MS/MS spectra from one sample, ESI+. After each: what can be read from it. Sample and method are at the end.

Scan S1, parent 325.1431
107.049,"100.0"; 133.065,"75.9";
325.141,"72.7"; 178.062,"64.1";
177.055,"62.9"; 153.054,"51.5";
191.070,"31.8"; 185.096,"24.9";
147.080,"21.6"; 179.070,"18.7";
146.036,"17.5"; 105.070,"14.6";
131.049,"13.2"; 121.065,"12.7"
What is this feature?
Composition C20H21O4+; not identified further. (p = 0.99). Elutes at 4.3 min.
Peak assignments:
  105.070 C8H9+
  107.049 C7H7O+
  121.065 C8H9O+
  131.049 C9H7O+
  133.065 C9H9O+
  146.036 C9H6O2+•
  147.080 C10H11O+
  153.054 C8H9O3+
  177.055 C10H9O3+
  178.062 C10H10O3+•
  179.070 C10H11O3+
  185.096 C13H13O+
  191.070 C11H11O3+
  325.141 precursor

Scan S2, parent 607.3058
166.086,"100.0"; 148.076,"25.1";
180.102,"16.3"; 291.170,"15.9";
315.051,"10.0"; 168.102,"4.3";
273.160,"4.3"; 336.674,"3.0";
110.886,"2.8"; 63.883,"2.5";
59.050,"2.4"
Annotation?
No annotation. Elutes at 4.5 min.

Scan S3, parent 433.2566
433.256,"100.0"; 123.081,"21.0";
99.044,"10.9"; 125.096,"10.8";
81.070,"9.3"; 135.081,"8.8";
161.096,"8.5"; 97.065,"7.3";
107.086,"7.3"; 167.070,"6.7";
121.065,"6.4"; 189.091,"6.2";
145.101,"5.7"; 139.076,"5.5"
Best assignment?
Composition C25H37O6+; not identified further. (p = 0.94). Elutes at 4.5 min.
Peak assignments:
  81.070 C6H9+
  97.065 C6H9O+
  99.044 C5H7O2+
  107.086 C8H11+
  121.065 C8H9O+
  123.081 C8H11O+
  125.096 C8H13O+
  135.081 C9H11O+
  139.076 C8H11O2+
  145.101 C11H13+
  161.096 C11H13O+
  167.070 C9H11O3+
  189.091 C12H13O2+
  433.256 precursor

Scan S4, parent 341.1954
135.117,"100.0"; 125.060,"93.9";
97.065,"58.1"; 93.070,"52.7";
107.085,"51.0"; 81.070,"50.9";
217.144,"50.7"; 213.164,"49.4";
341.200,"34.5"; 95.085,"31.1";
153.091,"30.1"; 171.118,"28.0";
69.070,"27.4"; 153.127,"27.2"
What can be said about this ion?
Tentative composition C18H29O6+. (p = 0.89). Elutes at 4.5 min.
Peak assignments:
  69.070 C5H9+
  81.070 C6H9+
  93.070 C7H9+
  95.085 C7H11+
  97.065 C6H9O+
  107.085 C8H11+
  125.060 C7H9O2+
  135.117 C10H15+
  153.091 C9H13O2+
  153.127 C10H17O+
  213.164 C16H21+
  217.144 C11H21O4+

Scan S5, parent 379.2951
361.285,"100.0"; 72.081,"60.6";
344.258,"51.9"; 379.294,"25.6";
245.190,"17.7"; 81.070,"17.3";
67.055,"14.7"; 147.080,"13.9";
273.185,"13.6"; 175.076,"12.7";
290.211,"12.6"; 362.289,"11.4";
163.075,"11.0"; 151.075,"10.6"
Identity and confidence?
Ion C22H39N2O3+, likely [M+H]+ of C22H38N2O3; structure open. (p = 0.88). Elutes at 4.6 min.
Peak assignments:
  67.055 C5H7+
  72.081 C4H10N+
  81.070 C6H9+
  147.080 C10H11O+
  151.075 C9H11O2+
  163.075 C10H11O2+
  175.076 C11H11O2+
  245.190 C17H25O+
  290.211 C18H28NO2+
  344.258 C22H34NO2+
  361.285 C22H37N2O2+
  379.294 precursor

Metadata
Organism: Homo sapiens
Mass spectrometer: Q Exactive
Preparation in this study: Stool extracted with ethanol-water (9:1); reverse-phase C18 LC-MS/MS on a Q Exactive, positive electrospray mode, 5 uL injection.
This injection: treatment: sleep restriction/sleep loss; material: stool; method: C18 reverse phase, positive mode, Q Exactive; time: visit 2; extract: ethanol-water (9:1)
Study: ONR Primary - Stool
Repository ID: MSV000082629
